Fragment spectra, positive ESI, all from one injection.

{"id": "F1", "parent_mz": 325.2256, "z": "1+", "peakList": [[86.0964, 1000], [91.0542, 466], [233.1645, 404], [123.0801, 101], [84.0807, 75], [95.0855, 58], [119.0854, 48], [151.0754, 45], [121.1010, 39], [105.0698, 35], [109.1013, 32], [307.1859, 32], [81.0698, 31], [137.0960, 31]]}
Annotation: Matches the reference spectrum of Denatonium. Formula C21H29N2O, ion [M]+, structure CC[N+](CC)(CC(=O)Nc1c(C)cccc1C)Cc1ccccc1. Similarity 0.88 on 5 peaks. tR 4.7 min.
Fragment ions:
- 84.0807 C5H10N+
- 86.0964 C5H12N+
- 91.0542 C7H7+ benzyl/tropylium
- 233.1645 C14H21N2O+

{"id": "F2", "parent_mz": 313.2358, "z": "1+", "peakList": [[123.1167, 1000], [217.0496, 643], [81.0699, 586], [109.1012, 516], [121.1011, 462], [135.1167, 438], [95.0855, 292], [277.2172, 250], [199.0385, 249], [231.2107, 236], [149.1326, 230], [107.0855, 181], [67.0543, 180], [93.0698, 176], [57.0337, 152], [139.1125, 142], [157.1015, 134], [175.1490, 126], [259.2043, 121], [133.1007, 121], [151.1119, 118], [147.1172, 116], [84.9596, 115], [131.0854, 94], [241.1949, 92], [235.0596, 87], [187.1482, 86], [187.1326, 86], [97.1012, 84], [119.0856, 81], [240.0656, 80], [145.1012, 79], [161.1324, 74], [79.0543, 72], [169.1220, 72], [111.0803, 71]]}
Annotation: The ion is C18H33O4+. Estimated probability 1.00. tR 5.0 min.
Fragment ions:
- 57.0337 C3H5O+
- 67.0543 C5H7+
- 79.0543 C6H7+
- 81.0699 C6H9+
- 93.0698 C7H9+
- 95.0855 C7H11+
- 97.1012 C7H13+
- 107.0855 C8H11+
- 109.1012 C8H13+
- 111.0803 C7H11O+
- 119.0856 C9H11+
- 121.1011 C9H13+
- 123.1167 C9H15+
- 131.0854 C10H11+
- 133.1007 C10H13+
- 135.1167 C10H15+
- 139.1125 C9H15O+
- 145.1012 C11H13+
- 147.1172 C11H15+
- 149.1326 C11H17+
- 151.1119 C10H15O+
- 157.1015 C12H13+
- 161.1324 C12H17+
- 169.1220 C10H17O2+
- 187.1326 C10H19O3+
- 231.2107 C17H27+
- 241.1949 C18H25+

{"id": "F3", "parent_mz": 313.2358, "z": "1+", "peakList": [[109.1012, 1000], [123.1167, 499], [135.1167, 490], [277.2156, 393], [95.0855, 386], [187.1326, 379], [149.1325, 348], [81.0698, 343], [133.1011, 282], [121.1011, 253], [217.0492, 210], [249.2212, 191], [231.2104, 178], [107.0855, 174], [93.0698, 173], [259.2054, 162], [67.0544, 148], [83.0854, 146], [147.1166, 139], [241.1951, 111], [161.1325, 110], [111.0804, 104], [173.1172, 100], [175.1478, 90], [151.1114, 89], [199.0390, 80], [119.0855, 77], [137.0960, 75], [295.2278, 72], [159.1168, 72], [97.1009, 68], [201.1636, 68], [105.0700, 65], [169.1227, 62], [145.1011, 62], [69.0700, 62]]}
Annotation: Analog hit: FA 18:2;O3 | [M+H-H2O]+ | delta +2.0157 | +H2. Ion formula C18H33O4+. The scaffold is a hypothesis. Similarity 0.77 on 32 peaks. tR 4.9 min.
Fragment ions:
- 67.0544 C5H7+
- 69.0700 C5H9+
- 81.0698 C6H9+
- 83.0854 C6H11+
- 93.0698 C7H9+
- 95.0855 C7H11+
- 97.1009 C7H13+
- 105.0700 C8H9+
- 107.0855 C8H11+
- 109.1012 C8H13+
- 111.0804 C7H11O+
- 119.0855 C9H11+
- 121.1011 C9H13+
- 123.1167 C9H15+
- 133.1011 C10H13+
- 135.1167 C10H15+
- 137.0960 C9H13O+
- 145.1011 C11H13+
- 147.1166 C11H15+
- 149.1325 C11H17+
- 151.1114 C10H15O+
- 159.1168 C12H15+
- 161.1325 C12H17+
- 231.2104 C17H27+
- 241.1951 C18H25+
- 259.2054 C18H27O+
- 277.2156 C18H29O2+

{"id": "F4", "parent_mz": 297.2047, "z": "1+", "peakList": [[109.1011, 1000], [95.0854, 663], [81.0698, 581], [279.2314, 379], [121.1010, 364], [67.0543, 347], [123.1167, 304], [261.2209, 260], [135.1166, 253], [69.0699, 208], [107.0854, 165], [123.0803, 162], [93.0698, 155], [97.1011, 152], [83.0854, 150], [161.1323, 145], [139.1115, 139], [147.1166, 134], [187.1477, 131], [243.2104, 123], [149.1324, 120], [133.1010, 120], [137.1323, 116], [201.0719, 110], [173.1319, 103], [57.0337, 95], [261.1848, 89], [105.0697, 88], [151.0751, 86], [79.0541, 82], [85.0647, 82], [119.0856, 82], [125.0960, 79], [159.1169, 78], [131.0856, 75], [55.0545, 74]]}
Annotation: The ion is C17H29O4+. Estimated probability 0.96. tR 4.9 min.
Fragment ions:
- 55.0545 C4H7+
- 57.0337 C3H5O+
- 67.0543 C5H7+
- 69.0699 C5H9+
- 79.0541 C6H7+
- 81.0698 C6H9+
- 83.0854 C6H11+
- 85.0647 C5H9O+
- 93.0698 C7H9+
- 95.0854 C7H11+
- 97.1011 C7H13+
- 105.0697 C8H9+
- 107.0854 C8H11+
- 109.1011 C8H13+
- 119.0856 C9H11+
- 121.1010 C9H13+
- 123.0803 C8H11O+
- 123.1167 C9H15+
- 125.0960 C8H13O+
- 131.0856 C10H11+
- 133.1010 C10H13+
- 135.1166 C10H15+
- 137.1323 C10H17+
- 139.1115 C9H15O+
- 147.1166 C11H15+
- 149.1324 C11H17+
- 151.0751 C9H11O2+
- 159.1169 C12H15+
- 161.1323 C12H17+
- 187.1477 C14H19+
- 261.1848 C17H25O2+

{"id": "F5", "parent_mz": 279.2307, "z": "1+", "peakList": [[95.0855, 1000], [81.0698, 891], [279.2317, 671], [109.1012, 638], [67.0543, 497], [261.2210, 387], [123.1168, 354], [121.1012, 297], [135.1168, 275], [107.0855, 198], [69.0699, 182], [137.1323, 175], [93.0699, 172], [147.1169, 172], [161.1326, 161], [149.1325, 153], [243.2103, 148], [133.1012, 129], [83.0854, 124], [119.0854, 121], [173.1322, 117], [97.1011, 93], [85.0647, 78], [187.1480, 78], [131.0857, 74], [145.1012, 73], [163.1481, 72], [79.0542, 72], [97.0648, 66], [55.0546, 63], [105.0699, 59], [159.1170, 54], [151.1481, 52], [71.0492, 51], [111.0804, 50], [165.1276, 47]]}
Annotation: The ion is C18H31O2+. Likely class: Fatty Acyls. Estimated probability 1.00. tR 4.9 min.
Fragment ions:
- 55.0546 C4H7+
- 67.0543 C5H7+
- 69.0699 C5H9+
- 71.0492 C4H7O+
- 79.0542 C6H7+
- 81.0698 C6H9+
- 83.0854 C6H11+
- 85.0647 C5H9O+
- 93.0699 C7H9+
- 95.0855 C7H11+
- 97.0648 C6H9O+
- 97.1011 C7H13+
- 105.0699 C8H9+
- 107.0855 C8H11+
- 109.1012 C8H13+
- 111.0804 C7H11O+
- 119.0854 C9H11+
- 121.1012 C9H13+
- 123.1168 C9H15+
- 131.0857 C10H11+
- 133.1012 C10H13+
- 135.1168 C10H15+
- 137.1323 C10H17+
- 145.1012 C11H13+
- 147.1169 C11H15+
- 149.1325 C11H17+
- 151.1481 C11H19+
- 161.1326 C12H17+
- 163.1481 C12H19+
- 165.1276 C11H17O+
- 243.2103 C18H27+
- 261.2210 C18H29O+
- 279.2317 C18H31O2+ (precursor)

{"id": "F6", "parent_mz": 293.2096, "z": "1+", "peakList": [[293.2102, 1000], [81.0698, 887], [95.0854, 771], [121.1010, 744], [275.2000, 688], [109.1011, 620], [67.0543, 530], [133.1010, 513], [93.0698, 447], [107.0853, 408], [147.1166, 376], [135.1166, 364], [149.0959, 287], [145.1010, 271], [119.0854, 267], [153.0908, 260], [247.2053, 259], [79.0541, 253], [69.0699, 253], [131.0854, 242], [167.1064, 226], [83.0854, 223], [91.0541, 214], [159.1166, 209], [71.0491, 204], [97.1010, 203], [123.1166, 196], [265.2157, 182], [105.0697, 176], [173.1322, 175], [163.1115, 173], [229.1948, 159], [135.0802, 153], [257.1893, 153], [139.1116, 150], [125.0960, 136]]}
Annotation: The ion is C18H29O3+. Estimated probability 1.00. tR 4.7 min.
Fragment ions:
- 67.0543 C5H7+
- 69.0699 C5H9+
- 71.0491 C4H7O+
- 79.0541 C6H7+
- 81.0698 C6H9+
- 83.0854 C6H11+
- 91.0541 C7H7+
- 93.0698 C7H9+
- 95.0854 C7H11+
- 97.1010 C7H13+
- 105.0697 C8H9+
- 107.0853 C8H11+
- 109.1011 C8H13+
- 119.0854 C9H11+
- 121.1010 C9H13+
- 123.1166 C9H15+
- 125.0960 C8H13O+
- 131.0854 C10H11+
- 133.1010 C10H13+
- 135.0802 C9H11O+
- 135.1166 C10H15+
- 139.1116 C9H15O+
- 145.1010 C11H13+
- 147.1166 C11H15+
- 149.0959 C10H13O+
- 153.0908 C9H13O2+
- 159.1166 C12H15+
- 163.1115 C11H15O+
- 167.1064 C10H15O2+
- 173.1322 C13H17+
- 229.1948 C17H25+
- 247.2053 C17H27O+
- 257.1893 C18H25O+
- 265.2157 C17H29O2+
- 275.2000 C18H27O2+
- 293.2102 C18H29O3+ (precursor)

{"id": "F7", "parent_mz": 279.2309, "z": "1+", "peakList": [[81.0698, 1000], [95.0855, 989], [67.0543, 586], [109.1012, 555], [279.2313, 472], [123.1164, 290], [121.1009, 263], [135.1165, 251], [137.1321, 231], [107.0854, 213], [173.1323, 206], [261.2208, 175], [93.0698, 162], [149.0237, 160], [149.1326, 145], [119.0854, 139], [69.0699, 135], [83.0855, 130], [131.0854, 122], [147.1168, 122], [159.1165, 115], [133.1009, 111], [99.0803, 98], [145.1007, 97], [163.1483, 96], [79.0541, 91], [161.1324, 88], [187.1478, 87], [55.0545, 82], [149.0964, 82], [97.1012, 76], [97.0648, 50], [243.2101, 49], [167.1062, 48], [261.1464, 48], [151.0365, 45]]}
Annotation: The ion is C18H31O2+. Likely class: Fatty Acyls. Estimated probability 1.00. tR 5.0 min.
Fragment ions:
- 55.0545 C4H7+
- 67.0543 C5H7+
- 69.0699 C5H9+
- 79.0541 C6H7+
- 81.0698 C6H9+
- 83.0855 C6H11+
- 93.0698 C7H9+
- 95.0855 C7H11+
- 97.0648 C6H9O+
- 97.1012 C7H13+
- 99.0803 C6H11O+
- 107.0854 C8H11+
- 109.1012 C8H13+
- 119.0854 C9H11+
- 121.1009 C9H13+
- 123.1164 C9H15+
- 131.0854 C10H11+
- 133.1009 C10H13+
- 135.1165 C10H15+
- 137.1321 C10H17+
- 145.1007 C11H13+
- 147.1168 C11H15+
- 149.0964 C10H13O+
- 149.1326 C11H17+
- 161.1324 C12H17+
- 163.1483 C12H19+
- 167.1062 C10H15O2+
- 243.2101 C18H27+
- 261.2208 C18H29O+
- 279.2313 C18H31O2+ (precursor)

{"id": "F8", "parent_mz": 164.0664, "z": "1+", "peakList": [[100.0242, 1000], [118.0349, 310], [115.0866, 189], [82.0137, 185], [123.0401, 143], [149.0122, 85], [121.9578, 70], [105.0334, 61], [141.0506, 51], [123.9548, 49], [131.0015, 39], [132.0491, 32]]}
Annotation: No confident match or formula. tR 5.0 min.

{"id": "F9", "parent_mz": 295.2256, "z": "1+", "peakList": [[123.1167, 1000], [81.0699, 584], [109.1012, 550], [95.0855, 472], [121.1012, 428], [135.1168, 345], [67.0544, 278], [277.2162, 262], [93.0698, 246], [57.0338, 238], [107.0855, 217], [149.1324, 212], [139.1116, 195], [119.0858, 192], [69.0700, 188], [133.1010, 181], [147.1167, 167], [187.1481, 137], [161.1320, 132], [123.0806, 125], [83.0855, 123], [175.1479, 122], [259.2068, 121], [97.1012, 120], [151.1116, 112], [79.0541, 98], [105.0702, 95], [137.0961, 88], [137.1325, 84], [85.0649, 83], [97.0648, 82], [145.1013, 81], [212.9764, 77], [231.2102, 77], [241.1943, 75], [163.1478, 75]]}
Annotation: The ion is C18H31O3+. Estimated probability 1.00. tR 5.0 min.
Fragment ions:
- 57.0338 C3H5O+
- 67.0544 C5H7+
- 69.0700 C5H9+
- 79.0541 C6H7+
- 81.0699 C6H9+
- 83.0855 C6H11+
- 85.0649 C5H9O+
- 93.0698 C7H9+
- 95.0855 C7H11+
- 97.0648 C6H9O+
- 97.1012 C7H13+
- 105.0702 C8H9+
- 107.0855 C8H11+
- 109.1012 C8H13+
- 119.0858 C9H11+
- 121.1012 C9H13+
- 123.0806 C8H11O+
- 123.1167 C9H15+
- 133.1010 C10H13+
- 135.1168 C10H15+
- 137.0961 C9H13O+
- 137.1325 C10H17+
- 139.1116 C9H15O+
- 145.1013 C11H13+
- 147.1167 C11H15+
- 149.1324 C11H17+
- 151.1116 C10H15O+
- 161.1320 C12H17+
- 163.1478 C12H19+
- 175.1479 C13H19+
- 231.2102 C17H27+
- 241.1943 C18H25+
- 277.2162 C18H29O2+

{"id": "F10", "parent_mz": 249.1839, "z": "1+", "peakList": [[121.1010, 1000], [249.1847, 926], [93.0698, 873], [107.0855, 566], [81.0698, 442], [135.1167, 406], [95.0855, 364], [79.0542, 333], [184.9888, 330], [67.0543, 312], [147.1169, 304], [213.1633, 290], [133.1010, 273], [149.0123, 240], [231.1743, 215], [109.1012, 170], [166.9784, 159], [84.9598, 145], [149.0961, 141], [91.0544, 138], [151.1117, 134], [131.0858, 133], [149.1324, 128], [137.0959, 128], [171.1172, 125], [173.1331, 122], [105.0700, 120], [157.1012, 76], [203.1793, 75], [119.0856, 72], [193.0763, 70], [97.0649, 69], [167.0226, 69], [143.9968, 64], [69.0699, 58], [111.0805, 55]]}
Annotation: The ion is C16H25O2+. Estimated probability 1.00. tR 5.1 min.
Fragment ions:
- 67.0543 C5H7+
- 69.0699 C5H9+
- 79.0542 C6H7+
- 81.0698 C6H9+
- 91.0544 C7H7+
- 93.0698 C7H9+
- 95.0855 C7H11+
- 97.0649 C6H9O+
- 105.0700 C8H9+
- 107.0855 C8H11+
- 109.1012 C8H13+
- 111.0805 C7H11O+
- 119.0856 C9H11+
- 121.1010 C9H13+
- 131.0858 C10H11+
- 133.1010 C10H13+
- 135.1167 C10H15+
- 137.0959 C9H13O+
- 147.1169 C11H15+
- 149.0961 C10H13O+
- 149.1324 C11H17+
- 151.1117 C10H15O+
- 171.1172 C13H15+
- 173.1331 C13H17+
- 203.1793 C15H23+
- 213.1633 C16H21+
- 231.1743 C16H23O+
- 249.1847 C16H25O2+ (precursor)

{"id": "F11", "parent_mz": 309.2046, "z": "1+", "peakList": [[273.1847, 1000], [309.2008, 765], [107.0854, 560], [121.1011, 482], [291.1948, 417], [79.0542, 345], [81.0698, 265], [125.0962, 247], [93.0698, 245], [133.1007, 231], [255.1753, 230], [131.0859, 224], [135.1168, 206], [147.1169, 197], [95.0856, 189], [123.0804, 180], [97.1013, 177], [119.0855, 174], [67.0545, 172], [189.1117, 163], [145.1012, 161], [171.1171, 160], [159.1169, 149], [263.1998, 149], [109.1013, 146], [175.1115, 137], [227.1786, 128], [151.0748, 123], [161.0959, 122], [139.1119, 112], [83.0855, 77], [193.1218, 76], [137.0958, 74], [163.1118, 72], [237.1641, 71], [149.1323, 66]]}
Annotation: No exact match. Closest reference: FA 18:2;O3 ([M+H-H2O]+ 311.2217), shifted by -2.0157 (-H2). That gives C18H29O4+. The formula is firmer than the structure. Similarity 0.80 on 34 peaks. tR 4.9 min.
Fragment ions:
- 67.0545 C5H7+
- 79.0542 C6H7+
- 81.0698 C6H9+
- 83.0855 C6H11+
- 93.0698 C7H9+
- 95.0856 C7H11+
- 97.1013 C7H13+
- 107.0854 C8H11+
- 109.1013 C8H13+
- 119.0855 C9H11+
- 121.1011 C9H13+
- 123.0804 C8H11O+
- 125.0962 C8H13O+
- 131.0859 C10H11+
- 133.1007 C10H13+
- 135.1168 C10H15+
- 137.0958 C9H13O+
- 145.1012 C11H13+
- 147.1169 C11H15+
- 149.1323 C11H17+
- 159.1169 C12H15+
- 161.0959 C11H13O+
- 163.1118 C11H15O+
- 175.1115 C12H15O+
- 193.1218 C12H17O2+
- 227.1786 C17H23+
- 237.1641 C18H21+
- 273.1847 C18H25O2+
- 291.1948 C18H27O3+

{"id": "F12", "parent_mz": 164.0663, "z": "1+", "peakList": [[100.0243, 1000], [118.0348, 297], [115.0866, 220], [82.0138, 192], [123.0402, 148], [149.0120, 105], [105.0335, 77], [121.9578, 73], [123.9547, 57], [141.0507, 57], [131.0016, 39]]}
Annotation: Unassigned. tR 4.8 min.

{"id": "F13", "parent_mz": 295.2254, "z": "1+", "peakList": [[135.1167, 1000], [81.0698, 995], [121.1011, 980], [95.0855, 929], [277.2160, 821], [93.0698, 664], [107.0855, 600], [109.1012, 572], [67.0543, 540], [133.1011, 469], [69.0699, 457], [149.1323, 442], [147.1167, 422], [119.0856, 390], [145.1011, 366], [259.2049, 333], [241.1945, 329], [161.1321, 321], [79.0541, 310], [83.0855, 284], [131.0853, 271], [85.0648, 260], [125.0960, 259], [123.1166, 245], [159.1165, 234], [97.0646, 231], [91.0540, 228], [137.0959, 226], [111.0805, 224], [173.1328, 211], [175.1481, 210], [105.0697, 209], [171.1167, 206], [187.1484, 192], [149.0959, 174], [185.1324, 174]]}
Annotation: The ion is C18H31O3+. Estimated probability 1.00. tR 4.7 min.
Fragment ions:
- 67.0543 C5H7+
- 69.0699 C5H9+
- 79.0541 C6H7+
- 81.0698 C6H9+
- 83.0855 C6H11+
- 85.0648 C5H9O+
- 91.0540 C7H7+
- 93.0698 C7H9+
- 95.0855 C7H11+
- 97.0646 C6H9O+
- 105.0697 C8H9+
- 107.0855 C8H11+
- 109.1012 C8H13+
- 111.0805 C7H11O+
- 119.0856 C9H11+
- 121.1011 C9H13+
- 123.1166 C9H15+
- 125.0960 C8H13O+
- 131.0853 C10H11+
- 133.1011 C10H13+
- 135.1167 C10H15+
- 137.0959 C9H13O+
- 145.1011 C11H13+
- 147.1167 C11H15+
- 149.0959 C10H13O+
- 149.1323 C11H17+
- 159.1165 C12H15+
- 161.1321 C12H17+
- 175.1481 C13H19+
- 241.1945 C18H25+
- 259.2049 C18H27O+
- 277.2160 C18H29O2+

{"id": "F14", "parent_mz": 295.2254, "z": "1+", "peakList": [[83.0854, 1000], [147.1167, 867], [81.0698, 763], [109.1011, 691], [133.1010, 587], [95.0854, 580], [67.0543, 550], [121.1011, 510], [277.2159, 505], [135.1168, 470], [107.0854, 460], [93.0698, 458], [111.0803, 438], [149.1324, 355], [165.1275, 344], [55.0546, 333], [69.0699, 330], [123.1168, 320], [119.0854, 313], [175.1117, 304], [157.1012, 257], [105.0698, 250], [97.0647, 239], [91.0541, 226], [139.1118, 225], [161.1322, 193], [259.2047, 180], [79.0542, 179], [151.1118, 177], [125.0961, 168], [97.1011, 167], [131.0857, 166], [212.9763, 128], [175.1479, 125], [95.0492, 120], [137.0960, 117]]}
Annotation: The ion is C18H31O3+. Estimated probability 1.00. tR 4.9 min.
Fragment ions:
- 55.0546 C4H7+
- 67.0543 C5H7+
- 69.0699 C5H9+
- 79.0542 C6H7+
- 81.0698 C6H9+
- 83.0854 C6H11+
- 91.0541 C7H7+
- 93.0698 C7H9+
- 95.0492 C6H7O+
- 95.0854 C7H11+
- 97.0647 C6H9O+
- 97.1011 C7H13+
- 105.0698 C8H9+
- 107.0854 C8H11+
- 109.1011 C8H13+
- 111.0803 C7H11O+
- 119.0854 C9H11+
- 121.1011 C9H13+
- 123.1168 C9H15+
- 125.0961 C8H13O+
- 131.0857 C10H11+
- 133.1010 C10H13+
- 135.1168 C10H15+
- 137.0960 C9H13O+
- 139.1118 C9H15O+
- 147.1167 C11H15+
- 149.1324 C11H17+
- 151.1118 C10H15O+
- 157.1012 C12H13+
- 161.1322 C12H17+
- 165.1275 C11H17O+
- 175.1479 C13H19+
- 259.2047 C18H27O+
- 277.2159 C18H29O2+

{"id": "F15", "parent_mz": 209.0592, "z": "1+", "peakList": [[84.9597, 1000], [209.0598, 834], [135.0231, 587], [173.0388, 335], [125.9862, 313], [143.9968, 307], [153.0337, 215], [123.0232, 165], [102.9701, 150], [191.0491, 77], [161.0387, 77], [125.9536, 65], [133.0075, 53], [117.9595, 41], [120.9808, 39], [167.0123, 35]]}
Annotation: No confident match or formula. tR 5.0 min.

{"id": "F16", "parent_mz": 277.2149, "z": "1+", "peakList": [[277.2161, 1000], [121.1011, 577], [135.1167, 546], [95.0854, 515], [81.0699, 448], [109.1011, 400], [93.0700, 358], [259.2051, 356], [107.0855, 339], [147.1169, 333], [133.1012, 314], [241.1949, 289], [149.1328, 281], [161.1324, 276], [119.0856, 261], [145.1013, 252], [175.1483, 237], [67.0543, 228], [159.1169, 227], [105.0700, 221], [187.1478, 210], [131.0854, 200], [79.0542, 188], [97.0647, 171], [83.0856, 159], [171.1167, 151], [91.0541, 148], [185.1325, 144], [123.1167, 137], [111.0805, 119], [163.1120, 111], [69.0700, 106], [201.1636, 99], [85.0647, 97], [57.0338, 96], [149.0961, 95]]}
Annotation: The ion is C18H29O2+. Likely class: Fatty Acyls. Estimated probability 1.00. tR 4.8 min.
Fragment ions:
- 57.0338 C3H5O+
- 67.0543 C5H7+
- 69.0700 C5H9+
- 79.0542 C6H7+
- 81.0699 C6H9+
- 83.0856 C6H11+
- 85.0647 C5H9O+
- 91.0541 C7H7+
- 93.0700 C7H9+
- 95.0854 C7H11+
- 97.0647 C6H9O+
- 105.0700 C8H9+
- 107.0855 C8H11+
- 109.1011 C8H13+
- 111.0805 C7H11O+
- 119.0856 C9H11+
- 121.1011 C9H13+
- 123.1167 C9H15+
- 131.0854 C10H11+
- 133.1012 C10H13+
- 135.1167 C10H15+
- 145.1013 C11H13+
- 147.1169 C11H15+
- 149.0961 C10H13O+
- 149.1328 C11H17+
- 159.1169 C12H15+
- 161.1324 C12H17+
- 163.1120 C11H15O+
- 175.1483 C13H19+
- 187.1478 C14H19+
- 201.1636 C15H21+
- 241.1949 C18H25+
- 259.2051 C18H27O+
- 277.2161 C18H29O2+ (precursor)

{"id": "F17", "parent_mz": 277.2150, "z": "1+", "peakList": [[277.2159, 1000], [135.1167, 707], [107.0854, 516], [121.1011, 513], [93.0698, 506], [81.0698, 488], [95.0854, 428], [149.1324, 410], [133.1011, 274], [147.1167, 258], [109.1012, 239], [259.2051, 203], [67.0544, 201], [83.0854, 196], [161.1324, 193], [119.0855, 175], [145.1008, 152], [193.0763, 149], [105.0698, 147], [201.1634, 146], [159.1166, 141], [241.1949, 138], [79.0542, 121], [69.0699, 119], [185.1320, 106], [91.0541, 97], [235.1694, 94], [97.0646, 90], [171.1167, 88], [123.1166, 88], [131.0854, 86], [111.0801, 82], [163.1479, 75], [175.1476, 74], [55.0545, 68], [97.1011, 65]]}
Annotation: The ion is C18H29O2+. Estimated probability 1.00. Co-elutes with F14, which gives this ion as a fragment: possibly formed in the source. tR 4.9 min.
Fragment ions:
- 55.0545 C4H7+
- 67.0544 C5H7+
- 69.0699 C5H9+
- 79.0542 C6H7+
- 81.0698 C6H9+
- 83.0854 C6H11+
- 91.0541 C7H7+
- 93.0698 C7H9+
- 95.0854 C7H11+
- 97.0646 C6H9O+
- 97.1011 C7H13+
- 105.0698 C8H9+
- 107.0854 C8H11+
- 109.1012 C8H13+
- 111.0801 C7H11O+
- 119.0855 C9H11+
- 121.1011 C9H13+
- 123.1166 C9H15+
- 131.0854 C10H11+
- 133.1011 C10H13+
- 135.1167 C10H15+
- 145.1008 C11H13+
- 147.1167 C11H15+
- 149.1324 C11H17+
- 159.1166 C12H15+
- 161.1324 C12H17+
- 163.1479 C12H19+
- 175.1476 C13H19+
- 201.1634 C15H21+
- 235.1694 C15H23O2+
- 241.1949 C18H25+
- 259.2051 C18H27O+
- 277.2159 C18H29O2+ (precursor)

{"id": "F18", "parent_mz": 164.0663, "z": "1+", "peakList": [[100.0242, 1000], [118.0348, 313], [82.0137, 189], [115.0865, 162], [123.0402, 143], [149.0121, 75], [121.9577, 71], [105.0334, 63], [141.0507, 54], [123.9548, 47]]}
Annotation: Unassigned. tR 4.9 min.

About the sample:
Organism or sample type: Varecia variegata
Mass spectrometer: Q Exactive
Sample: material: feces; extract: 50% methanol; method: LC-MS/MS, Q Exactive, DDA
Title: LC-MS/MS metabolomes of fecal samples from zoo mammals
